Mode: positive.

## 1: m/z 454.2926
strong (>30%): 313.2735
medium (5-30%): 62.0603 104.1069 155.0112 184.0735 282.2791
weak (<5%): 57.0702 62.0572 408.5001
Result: The ion is C21H45NO7P+. Likely class: Glycerophospholipids. Elutes at 16.8 min.
Peak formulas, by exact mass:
313.2735 C19H37O3+
282.2791 C18H36NO+
184.0735 C5H15NO4P+
155.0112 C3H8O5P+
104.1069 C5H14NO+
62.0603 C2H8NO+
57.0702 C4H9+

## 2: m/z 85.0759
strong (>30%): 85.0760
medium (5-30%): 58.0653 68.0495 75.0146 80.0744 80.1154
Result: Ion C4H9N2+, likely [M+H]+ of C4H8N2; structure open. Elutes at 16.8 min.
Peak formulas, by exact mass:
85.0760 precursor
68.0495 C4H6N+ loss of NH3
58.0653 C3H8N+ loss of HCN
Candidates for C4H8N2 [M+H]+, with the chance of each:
2-amino-2-methylpropanenitrile, CC(C)(N)C#N (5%)
2-methylprop-2-enimidamide, C=C(C)C(=N)N (4%)
2-methyl-4,5-dihydro-1H-imidazole, CC1=NCCN1 (4%)
not listed (87%)

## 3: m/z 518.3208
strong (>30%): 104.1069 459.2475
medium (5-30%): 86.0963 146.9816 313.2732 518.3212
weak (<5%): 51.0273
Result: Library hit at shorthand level: LPC 16:0 | C24H50NO7P | [M+Na]+. Belongs to lysophosphatidylcholine. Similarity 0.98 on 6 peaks. Elutes at 16.7 min.
Peak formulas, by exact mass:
518.3212 precursor
459.2475 C21H41NaO7P+ loss of C3H9N
313.2732 C19H37O3+
146.9816 C2H5NaO4P+
104.1069 C5H14NO+
86.0963 C5H12N+

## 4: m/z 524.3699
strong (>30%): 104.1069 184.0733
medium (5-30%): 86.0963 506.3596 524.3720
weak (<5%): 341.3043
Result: lysophosphatidylcholine; LPC 18:0; C26H54NO7P; [M+H]+. Branching and the place of the chain on the backbone are not determined. Elutes at 17.2 min.
Peak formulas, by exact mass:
524.3720 precursor
506.3596 C26H53NO6P+ loss of H2O
184.0733 C5H15NO4P+
104.1069 C5H14NO+
86.0963 C5H12N+

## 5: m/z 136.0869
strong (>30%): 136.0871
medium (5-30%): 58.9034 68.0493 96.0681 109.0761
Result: Ion C7H10N3+, likely [M+H]+ of C7H9N3; structure open. Elutes at 17.4 min.
Peak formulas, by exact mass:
136.0871 precursor
109.0761 C6H9N2+ loss of HCN
68.0493 C4H6N+ loss of C3H4N2
Candidates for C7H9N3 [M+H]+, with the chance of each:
2-(1,5-dimethylpyrazol-3-yl)acetonitrile, Cc1cc(CC#N)nn1C (6%)
2-(3-ethenyl-2H-imidazol-1-yl)acetonitrile, C=CN1C=CN(CC#N)C1 (5%)
not listed (89%)

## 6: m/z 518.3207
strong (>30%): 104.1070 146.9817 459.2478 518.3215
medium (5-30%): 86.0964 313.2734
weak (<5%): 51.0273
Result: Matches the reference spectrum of LPC 16:0: C24H50NO7P, ion [M+Na]+. The spectrum gives chain length, not branching or attachment site. (lysophosphatidylcholine). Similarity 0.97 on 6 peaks. Elutes at 16.6 min.
Peak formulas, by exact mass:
518.3215 precursor
459.2478 C21H41NaO7P+ loss of C3H9N
313.2734 C19H37O3+
146.9817 C2H5NaO4P+
104.1070 C5H14NO+
86.0964 C5H12N+

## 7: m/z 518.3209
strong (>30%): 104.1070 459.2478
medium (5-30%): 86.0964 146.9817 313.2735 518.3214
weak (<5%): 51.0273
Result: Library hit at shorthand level: LPC 16:0 | C24H50NO7P | [M+Na]+. Class: lysophosphatidylcholine. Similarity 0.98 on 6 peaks. Elutes at 16.8 min.
Peak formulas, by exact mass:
518.3214 precursor
459.2478 C21H41NaO7P+ loss of C3H9N
313.2735 C19H37O3+
146.9817 C2H5NaO4P+
104.1070 C5H14NO+
86.0964 C5H12N+

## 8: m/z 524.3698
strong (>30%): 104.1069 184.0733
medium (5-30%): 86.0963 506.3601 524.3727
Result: Lipid: LPC 18:0 (C26H54NO7P, [M+H]+). Elutes at 17.3 min.
Peak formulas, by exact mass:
524.3727 precursor
506.3601 C26H53NO6P+ loss of H2O
184.0733 C5H15NO4P+
104.1069 C5H14NO+
86.0963 C5H12N+

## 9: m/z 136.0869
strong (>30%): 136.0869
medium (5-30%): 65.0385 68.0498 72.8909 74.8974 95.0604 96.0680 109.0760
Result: The ion is C7H10N3+. Elutes at 17.0 min.
Peak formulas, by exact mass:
136.0869 precursor
109.0760 C6H9N2+ loss of HCN
95.0604 C5H7N2+ loss of C2H3N
68.0498 C4H6N+ loss of C3H4N2
65.0385 C5H5+ loss of C2H5N3

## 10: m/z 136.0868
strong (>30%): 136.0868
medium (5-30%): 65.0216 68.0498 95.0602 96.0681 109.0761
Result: The ion is C7H10N3+. Elutes at 16.9 min.
Peak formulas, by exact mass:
136.0868 precursor
109.0761 C6H9N2+ loss of HCN
95.0602 C5H7N2+ loss of C2H3N
68.0498 C4H6N+ loss of C3H4N2

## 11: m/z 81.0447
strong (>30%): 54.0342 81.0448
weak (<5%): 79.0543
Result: Ion C4H5N2+, likely [M+H]+ of C4H4N2; structure open. Elutes at 17.1 min.
Peak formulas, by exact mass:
81.0448 precursor
54.0342 C3H4N+ loss of HCN
Candidates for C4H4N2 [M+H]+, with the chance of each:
Pyrimidine, c1cncnc1 (30%)
Pyrazine, c1cnccn1 (30%)
Pyridazine, c1ccnnc1 (11%)
not listed (29%)

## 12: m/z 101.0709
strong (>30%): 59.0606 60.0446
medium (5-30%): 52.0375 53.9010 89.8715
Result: The ion is C4H9N2O+. Elutes at 17.1 min.
Peak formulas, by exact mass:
60.0446 C2H6NO+ loss of C2H3N
59.0606 C2H7N2+ loss of C2H2O

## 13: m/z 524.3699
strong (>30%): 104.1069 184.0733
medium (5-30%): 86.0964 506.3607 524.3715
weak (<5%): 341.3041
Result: Lipid: LPC 18:0 (C26H54NO7P, [M+H]+). Branching and the place of the chain on the backbone are not determined. Elutes at 17.1 min.
Peak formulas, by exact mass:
524.3715 precursor
506.3607 C26H53NO6P+ loss of H2O
184.0733 C5H15NO4P+
104.1069 C5H14NO+
86.0964 C5H12N+

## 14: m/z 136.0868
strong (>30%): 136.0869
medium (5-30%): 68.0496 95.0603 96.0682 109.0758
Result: The ion is C7H10N3+. Elutes at 17.3 min.
Peak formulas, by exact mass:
136.0869 precursor
109.0758 C6H9N2+ loss of HCN
95.0603 C5H7N2+ loss of C2H3N
68.0496 C4H6N+ loss of C3H4N2

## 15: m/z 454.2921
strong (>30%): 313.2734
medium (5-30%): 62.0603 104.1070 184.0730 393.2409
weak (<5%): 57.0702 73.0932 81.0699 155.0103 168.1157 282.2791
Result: The ion is C21H45NO7P+. Likely class: Glycerophospholipids. Elutes at 16.7 min.
Peak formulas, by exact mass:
393.2409 C19H38O6P+ loss of C2H7NO
313.2734 C19H37O3+
282.2791 C18H36NO+
184.0730 C5H15NO4P+
155.0103 C3H8O5P+
104.1070 C5H14NO+
62.0603 C2H8NO+
57.0702 C4H9+

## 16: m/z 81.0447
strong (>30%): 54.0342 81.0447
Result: Ion C4H5N2+, likely [M+H]+ of C4H4N2; structure open. Elutes at 17.4 min.
Peak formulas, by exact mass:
81.0447 precursor
54.0342 C3H4N+ loss of HCN
Candidates, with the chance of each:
Pyrimidine, c1cncnc1 as [M+H]+ (34%)
1H-imidazol-5-ylmethanol, OCc1cnc[nH]1 as [M+H-H2O]+ (7%)
Pyrazine, c1cnccn1 as [M+H]+ (3%)
not listed (56%)

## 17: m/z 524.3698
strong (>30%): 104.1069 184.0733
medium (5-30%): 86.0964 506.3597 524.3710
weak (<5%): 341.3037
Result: Fragments are those of a lysophosphatidylcholine. Mass fits LPC 18:0, C26H54NO7P, as [M+H]+. The spectrum gives chain length, not branching or attachment site. Elutes at 17.0 min.
Peak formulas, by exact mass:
524.3710 precursor
506.3597 C26H53NO6P+ loss of H2O
184.0733 C5H15NO4P+
104.1069 C5H14NO+
86.0964 C5H12N+

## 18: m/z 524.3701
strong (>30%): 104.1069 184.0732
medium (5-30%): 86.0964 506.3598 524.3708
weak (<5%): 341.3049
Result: [M+H]+ of LPC 18:0, C26H54NO7P (rule-based lipid annotation). Branching and the place of the chain on the backbone are not determined. Elutes at 16.9 min.
Peak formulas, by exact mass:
524.3708 precursor
506.3598 C26H53NO6P+ loss of H2O
184.0732 C5H15NO4P+
104.1069 C5H14NO+
86.0964 C5H12N+

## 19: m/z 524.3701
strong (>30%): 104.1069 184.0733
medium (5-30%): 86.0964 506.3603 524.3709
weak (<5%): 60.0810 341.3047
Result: Lipid: LPC 18:0 (C26H54NO7P, [M+H]+). Elutes at 16.7 min.
Peak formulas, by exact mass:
524.3709 precursor
506.3603 C26H53NO6P+ loss of H2O
184.0733 C5H15NO4P+
104.1069 C5H14NO+
86.0964 C5H12N+

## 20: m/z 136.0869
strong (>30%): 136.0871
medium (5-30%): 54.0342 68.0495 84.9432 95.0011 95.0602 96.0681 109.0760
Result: The ion is C7H10N3+. Elutes at 17.2 min.
Peak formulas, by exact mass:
136.0871 precursor
109.0760 C6H9N2+ loss of HCN
95.0602 C5H7N2+ loss of C2H3N
68.0495 C4H6N+ loss of C3H4N2
54.0342 C3H4N+ loss of C4H6N2

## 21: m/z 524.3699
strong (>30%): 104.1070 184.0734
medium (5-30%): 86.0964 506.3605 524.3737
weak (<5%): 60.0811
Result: LPC 18:0, C26H54NO7P, [M+H]+; lysophosphatidylcholine by its class-specific fragments. Branching and the place of the chain on the backbone are not determined. Elutes at 17.4 min.
Peak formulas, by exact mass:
524.3737 precursor
506.3605 C26H53NO6P+ loss of H2O
184.0734 C5H15NO4P+
104.1070 C5H14NO+
86.0964 C5H12N+

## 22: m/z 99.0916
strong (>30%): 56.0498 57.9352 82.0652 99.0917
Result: The ion is C5H11N2+. Elutes at 17.4 min.
Peak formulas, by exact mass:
99.0917 precursor
82.0652 C5H8N+ loss of NH3
56.0498 C3H6N+ loss of C2H5N

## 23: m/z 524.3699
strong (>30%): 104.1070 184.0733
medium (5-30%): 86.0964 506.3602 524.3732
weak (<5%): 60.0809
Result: LPC 18:0, C26H54NO7P, [M+H]+; lysophosphatidylcholine by its class-specific fragments. Elutes at 17.5 min.
Peak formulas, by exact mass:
524.3732 precursor
506.3602 C26H53NO6P+ loss of H2O
184.0733 C5H15NO4P+
104.1070 C5H14NO+
86.0964 C5H12N+

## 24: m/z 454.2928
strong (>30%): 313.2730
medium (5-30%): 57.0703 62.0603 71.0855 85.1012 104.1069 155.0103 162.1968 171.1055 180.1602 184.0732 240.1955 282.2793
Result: The ion is C21H45NO7P+. Likely class: Glycerophospholipids. Elutes at 17.1 min.
Peak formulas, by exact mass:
313.2730 C19H37O3+
282.2793 C18H36NO+
240.1955 C14H26NO2+
184.0732 C5H15NO4P+
155.0103 C3H8O5P+
104.1069 C5H14NO+
85.1012 C6H13+
71.0855 C5H11+
62.0603 C2H8NO+
57.0703 C4H9+

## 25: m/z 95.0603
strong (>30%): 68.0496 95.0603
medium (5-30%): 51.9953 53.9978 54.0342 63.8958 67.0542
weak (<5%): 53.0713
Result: The ion is C5H7N2+. Elutes at 16.6 min.
Peak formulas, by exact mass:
95.0603 precursor
68.0496 C4H6N+ loss of HCN
54.0342 C3H4N+ loss of C2H3N

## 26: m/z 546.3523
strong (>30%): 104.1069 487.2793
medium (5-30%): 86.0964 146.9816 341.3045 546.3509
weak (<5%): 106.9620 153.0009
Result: LPC 18:0, C26H54NO7P, [M+Na]+ (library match). (lysophosphatidylcholine). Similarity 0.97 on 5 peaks. Elutes at 16.7 min.
Peak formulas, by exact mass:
546.3509 precursor
487.2793 C23H45NaO7P+ loss of C3H9N
341.3045 C21H41O3+
146.9816 C2H5NaO4P+
104.1069 C5H14NO+
86.0964 C5H12N+

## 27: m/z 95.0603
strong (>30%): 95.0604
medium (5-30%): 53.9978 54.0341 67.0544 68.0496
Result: The ion is C5H7N2+. Elutes at 17.1 min.
Peak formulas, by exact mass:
95.0604 precursor
68.0496 C4H6N+ loss of HCN
54.0341 C3H4N+ loss of C2H3N

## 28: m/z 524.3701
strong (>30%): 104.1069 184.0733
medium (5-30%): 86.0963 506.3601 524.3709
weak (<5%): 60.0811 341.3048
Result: Fragments are those of a lysophosphatidylcholine. Mass fits LPC 18:0, C26H54NO7P, as [M+H]+. Elutes at 16.8 min.
Peak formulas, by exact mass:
524.3709 precursor
506.3601 C26H53NO6P+ loss of H2O
184.0733 C5H15NO4P+
104.1069 C5H14NO+
86.0963 C5H12N+

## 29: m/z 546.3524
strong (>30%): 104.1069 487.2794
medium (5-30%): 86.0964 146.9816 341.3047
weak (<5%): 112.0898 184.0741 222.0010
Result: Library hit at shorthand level: LPC 18:0 | C26H54NO7P | [M+Na]+. Branching and the place of the chain on the backbone are not determined. Belongs to lysophosphatidylcholine. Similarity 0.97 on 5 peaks. Elutes at 16.6 min.
Peak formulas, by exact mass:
487.2794 C23H45NaO7P+ loss of C3H9N
341.3047 C21H41O3+
146.9816 C2H5NaO4P+
104.1069 C5H14NO+
86.0964 C5H12N+

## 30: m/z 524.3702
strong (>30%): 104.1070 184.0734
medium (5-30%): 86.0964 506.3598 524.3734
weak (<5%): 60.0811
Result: Level 3: LPC 18:0 | C26H54NO7P | [M+H]+. Elutes at 17.6 min.
Peak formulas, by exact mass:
524.3734 precursor
506.3598 C26H53NO6P+ loss of H2O
184.0734 C5H15NO4P+
104.1070 C5H14NO+
86.0964 C5H12N+

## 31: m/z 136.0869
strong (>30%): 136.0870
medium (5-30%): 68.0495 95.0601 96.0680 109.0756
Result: The ion is C7H10N3+. Elutes at 16.7 min.
Peak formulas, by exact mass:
136.0870 precursor
109.0756 C6H9N2+ loss of HCN
95.0601 C5H7N2+ loss of C2H3N
68.0495 C4H6N+ loss of C3H4N2

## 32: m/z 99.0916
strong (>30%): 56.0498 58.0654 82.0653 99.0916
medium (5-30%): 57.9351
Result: The ion is C5H11N2+. Elutes at 17.5 min.
Peak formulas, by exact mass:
99.0916 precursor
82.0653 C5H8N+ loss of NH3
58.0654 C3H8N+ loss of C2H3N
56.0498 C3H6N+ loss of C2H5N

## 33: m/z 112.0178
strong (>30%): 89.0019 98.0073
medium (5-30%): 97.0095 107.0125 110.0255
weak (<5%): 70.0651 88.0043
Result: Unassigned. Elutes at 16.8 min.

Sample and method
Organism or sample type: Homo sapiens
Material: serum
Method: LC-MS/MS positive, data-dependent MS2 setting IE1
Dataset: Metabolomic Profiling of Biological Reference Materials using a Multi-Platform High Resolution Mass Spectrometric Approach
Tags: Metabolomics, Biofluid
Repository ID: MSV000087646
